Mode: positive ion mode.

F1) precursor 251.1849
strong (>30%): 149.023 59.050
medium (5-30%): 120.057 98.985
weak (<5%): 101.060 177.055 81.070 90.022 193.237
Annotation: No confident match or formula. Retention time: 329 s.

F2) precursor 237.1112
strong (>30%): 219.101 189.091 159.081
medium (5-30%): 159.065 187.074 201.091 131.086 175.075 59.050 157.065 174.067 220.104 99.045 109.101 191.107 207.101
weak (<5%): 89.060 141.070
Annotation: Likely formula C13H16O4 ([M+H]+, ion C13H17O4+). Retention time: 449 s.
Chance of each structure for C13H16O4 [M+H]+: COc1cc(C2OCC3COCC32)ccc1O: 32%; COc1cc(C23COCC2COC3)ccc1O: 11%; none of these: 57%

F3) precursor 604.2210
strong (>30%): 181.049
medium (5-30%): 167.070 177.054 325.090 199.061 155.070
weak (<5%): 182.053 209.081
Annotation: Likely formula C26H34O15 ([M+NH4]+, ion C26H38NO15+). Likely class: Tannins. Retention time: 431 s.
Chance of each structure for C26H34O15 [M+NH4]+: COc1cc(C(=O)OCC2OC(OC(CO)C(O)c3cc(OC)c(O)c(OC)c3)C(O)C(O)C2O)cc(OC)c1O: 45%; COc1cc(C(=O)OCC2OC(Oc3c(OC)cc(C(O)C(O)CO)cc3OC)C(O)C(O)C2O)cc(OC)c1O (in silico): 10%; none of these: 45%

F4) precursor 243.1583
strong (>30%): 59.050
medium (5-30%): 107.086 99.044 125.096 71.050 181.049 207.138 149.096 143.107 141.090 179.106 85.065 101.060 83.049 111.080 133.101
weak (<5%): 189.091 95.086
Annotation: The ion is C13H23O4+. Retention time: 455 s.

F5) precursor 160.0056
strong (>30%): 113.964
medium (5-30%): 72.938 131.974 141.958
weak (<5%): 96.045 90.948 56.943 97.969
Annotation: Likely formula C5H5NO3S ([M+H]+, ion C5H6NO3S+). Retention time: 244 s.
Chance of each structure for C5H5NO3S [M+H]+: pyridine-2-sulfonic acid, O=S(=O)(O)c1ccccn1: 34%; none of these: 66%

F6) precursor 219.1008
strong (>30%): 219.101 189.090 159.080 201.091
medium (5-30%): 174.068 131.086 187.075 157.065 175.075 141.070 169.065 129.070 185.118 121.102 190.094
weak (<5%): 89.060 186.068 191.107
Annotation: The ion is C13H15O3+. Possibly an in-source product of F2. Retention time: 448 s.

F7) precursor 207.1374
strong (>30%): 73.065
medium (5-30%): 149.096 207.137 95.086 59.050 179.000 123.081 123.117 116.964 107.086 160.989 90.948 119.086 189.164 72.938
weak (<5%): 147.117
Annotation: The ion is C13H19O2+. Retention time: 418 s.

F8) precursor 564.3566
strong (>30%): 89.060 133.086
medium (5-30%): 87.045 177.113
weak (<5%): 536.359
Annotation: Best structure, with high confidence: dodecaethylene glycol, OCCOCCOCCOCCOCCOCCOCCOCCOCCOCCOCCOCCO (C24H50O13, [M+NH4]+). Likely class: Organooxygen compounds. Retention time: 439 s.
Chance of each structure for C24H50O13 [M+NH4]+: dodecaethylene glycol, OCCOCCOCCOCCOCCOCCOCCOCCOCCOCCOCCOCCO: 96%; none of these: 4%

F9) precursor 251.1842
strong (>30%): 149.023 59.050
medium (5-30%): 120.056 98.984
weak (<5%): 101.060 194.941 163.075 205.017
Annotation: No annotation. Retention time: 229 s.

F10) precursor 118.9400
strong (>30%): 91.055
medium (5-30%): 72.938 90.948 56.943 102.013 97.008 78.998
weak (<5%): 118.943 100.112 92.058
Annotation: No confident match or formula. Retention time: 339 s.

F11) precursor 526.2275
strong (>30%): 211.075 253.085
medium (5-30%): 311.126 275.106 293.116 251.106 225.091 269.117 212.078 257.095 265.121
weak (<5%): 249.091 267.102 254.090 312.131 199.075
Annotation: Likely formula C25H32O11 ([M+NH4]+, ion C25H36NO11+). Likely class: Diarylheptanoids. Retention time: 440 s.

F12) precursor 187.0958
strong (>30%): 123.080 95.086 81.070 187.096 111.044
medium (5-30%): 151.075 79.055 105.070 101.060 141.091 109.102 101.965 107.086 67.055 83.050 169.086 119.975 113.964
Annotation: The ion is C9H15O4+. Retention time: 443 s.

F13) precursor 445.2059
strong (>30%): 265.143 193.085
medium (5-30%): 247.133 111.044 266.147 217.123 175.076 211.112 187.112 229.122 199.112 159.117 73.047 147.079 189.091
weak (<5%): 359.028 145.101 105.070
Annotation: [M+H]+ of C21H32O10; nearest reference CC(C=CC1(O)C2(C)COC1(C)CC(OC1OC(CO)C(O)C(O)C1O)C2)=CC(=O)O, or a close isomer. Class: Lipids and lipid-like molecules > Prenol lipids. Retention time: 437 s.

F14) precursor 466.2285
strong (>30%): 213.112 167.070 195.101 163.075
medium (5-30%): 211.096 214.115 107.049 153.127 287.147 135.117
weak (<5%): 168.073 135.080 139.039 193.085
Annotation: Likely formula C20H32O11 ([M+NH4]+, ion C20H36NO11+). Retention time: 428 s.
Chance of each structure for C20H32O11 [M+NH4]+: COc1cc(CCCO)cc(OC)c1OC(CO)COC1OC(CO)C(O)C(O)C1O (in silico): 14%; COc1cc(OC(CO)COC2OC(CO)C(O)C(O)C2O)c(OC)cc1CCCO: 6%; none of these: 80%

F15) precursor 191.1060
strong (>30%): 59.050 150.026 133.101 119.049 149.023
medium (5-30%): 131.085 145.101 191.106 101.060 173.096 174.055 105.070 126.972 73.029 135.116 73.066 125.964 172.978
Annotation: The ion is C12H15O2+. Retention time: 444 s.

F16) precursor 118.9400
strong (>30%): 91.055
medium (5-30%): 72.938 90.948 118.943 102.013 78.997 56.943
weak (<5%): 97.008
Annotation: No confident match or formula. Retention time: 215 s.

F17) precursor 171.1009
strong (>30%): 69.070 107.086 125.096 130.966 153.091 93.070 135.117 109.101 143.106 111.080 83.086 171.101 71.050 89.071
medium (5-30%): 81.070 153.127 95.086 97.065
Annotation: Likely formula C9H14O3 ([M+H]+, ion C9H15O3+). Retention time: 456 s.
Chance of each structure for C9H14O3 [M+H]+: 4-hydroxybut-2-enyl 2-methylbut-2-enoate, CC=C(C)C(=O)OCC=CCO: 19%; Myrotheciumone A, CC1C2CC(=O)OC2CC1(C)O: 5%; none of these: 76%

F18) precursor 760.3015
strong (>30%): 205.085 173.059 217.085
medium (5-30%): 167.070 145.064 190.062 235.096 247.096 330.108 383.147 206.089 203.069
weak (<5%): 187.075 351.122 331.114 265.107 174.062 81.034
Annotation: Eleutheroside E, C34H46O18, [M+NH4]+, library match (level 2). SMILES COc1cc(C2OCC3C(c4cc(OC)c(OC5OC(CO)C(O)C(O)C5O)c(OC)c4)OCC23)cc(OC)c1OC1OC(CO)C(O)C(O)C1O Isomers are not excluded. Class: Lignans, neolignans and related compounds / Lignan glycosides. Retention time: 439 s.

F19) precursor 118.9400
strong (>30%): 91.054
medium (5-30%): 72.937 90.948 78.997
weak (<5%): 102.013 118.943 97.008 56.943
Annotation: No confident match or formula. Retention time: 181 s.

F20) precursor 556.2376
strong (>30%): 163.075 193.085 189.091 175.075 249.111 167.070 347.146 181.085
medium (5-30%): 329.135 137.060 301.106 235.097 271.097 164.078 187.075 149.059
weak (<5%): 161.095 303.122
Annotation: Likely formula C26H34O12 ([M+NH4]+, ion C26H38NO12+). Retention time: 447 s.

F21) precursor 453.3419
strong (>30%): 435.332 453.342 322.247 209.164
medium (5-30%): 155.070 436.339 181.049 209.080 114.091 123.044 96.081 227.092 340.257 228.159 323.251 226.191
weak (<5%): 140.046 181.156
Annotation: The ion is C24H45N4O4+. Likely class: Lactams. Retention time: 455 s.

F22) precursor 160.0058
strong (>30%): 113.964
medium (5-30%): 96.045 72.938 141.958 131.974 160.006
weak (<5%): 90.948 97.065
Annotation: Likely formula C5H5NO3S ([M+H]+, ion C5H6NO3S+). Retention time: 203 s.
Chance of each structure for C5H5NO3S [M+H]+: pyridine-2-sulfonic acid, O=S(=O)(O)c1ccccn1: 34%; none of these: 66%

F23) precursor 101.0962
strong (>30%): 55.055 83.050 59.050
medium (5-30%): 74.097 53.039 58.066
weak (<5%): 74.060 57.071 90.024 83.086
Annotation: Likely formula C6H12O ([M+H]+, ion C6H13O+). Retention time: 254 s.
Chance of each structure for C6H12O [M+H]+: 3-Hexen-1-ol, CCC=CCCO: 27%; 1-hexen-3-ol, C=CC(O)CCC: 7%; Methyl isobutyl ketone, CC(=O)CC(C)C: 6%; 3-Methyl-1-penten-3-ol, C=CC(C)(O)CC: 5%; none of these: 55%

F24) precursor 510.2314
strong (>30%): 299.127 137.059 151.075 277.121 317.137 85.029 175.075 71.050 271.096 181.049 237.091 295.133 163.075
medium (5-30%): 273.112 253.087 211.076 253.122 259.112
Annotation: Formula C25H32O10, ion [M+NH4]+. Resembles Massonianoside B (COc1cc(C2Oc3c(O)cc(CCCO)cc3C2CO)ccc1OC1OC(C)C(O)C(O)C1O) but not peak for peak; possibly an isomer. Compound class: Phenylpropanoids and polyketides / 2-arylbenzofuran flavonoids. Retention time: 451 s.

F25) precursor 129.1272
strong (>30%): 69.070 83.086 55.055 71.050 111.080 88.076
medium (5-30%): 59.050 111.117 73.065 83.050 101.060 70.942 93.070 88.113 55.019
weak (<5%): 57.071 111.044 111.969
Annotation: Likely formula C8H16O ([M+H]+, ion C8H17O+). Retention time: 280 s.
Chance of each structure for C8H16O [M+H]+: 1-Octen-3-ol, C=CC(O)CCCCC: 10%; 3,4-dimethylhexanal, CCC(C)C(C)CC=O: 3%; none of these: 87%

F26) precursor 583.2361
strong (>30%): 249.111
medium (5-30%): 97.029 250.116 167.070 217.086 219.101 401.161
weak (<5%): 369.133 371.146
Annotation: Level 3: C28H38O13 | [M+H]+ | Lyoniresinol 9'-glucoside or isomer | COc1cc(C2c3c(cc(OC)c(O)c3OC)CC(CO)C2COC2OC(CO)C(O)C(O)C2O)cc(OC)c1O. Compound class: Lignans, neolignans and related compounds > Lignan glycosides. Retention time: 450 s.

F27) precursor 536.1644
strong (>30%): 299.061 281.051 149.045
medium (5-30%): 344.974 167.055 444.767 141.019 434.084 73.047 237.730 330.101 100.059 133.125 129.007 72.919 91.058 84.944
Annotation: Unassigned. Retention time: 106 s.

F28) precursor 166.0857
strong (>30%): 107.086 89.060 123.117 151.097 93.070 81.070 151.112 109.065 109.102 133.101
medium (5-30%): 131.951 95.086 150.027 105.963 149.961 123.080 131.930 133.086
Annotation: The ion is C9H12NO2+. Retention time: 135 s.

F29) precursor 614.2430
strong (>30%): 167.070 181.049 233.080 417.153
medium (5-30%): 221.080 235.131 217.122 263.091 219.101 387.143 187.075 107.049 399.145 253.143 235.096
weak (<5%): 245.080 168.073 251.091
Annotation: Likely formula C28H36O14 ([M+NH4]+, ion C28H40NO14+). Likely class: Lignan glycosides. Retention time: 454 s.

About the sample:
Listed for the study as a whole: Bacteria, Fungi
Mass spectrometer: Q Exactive Plus
This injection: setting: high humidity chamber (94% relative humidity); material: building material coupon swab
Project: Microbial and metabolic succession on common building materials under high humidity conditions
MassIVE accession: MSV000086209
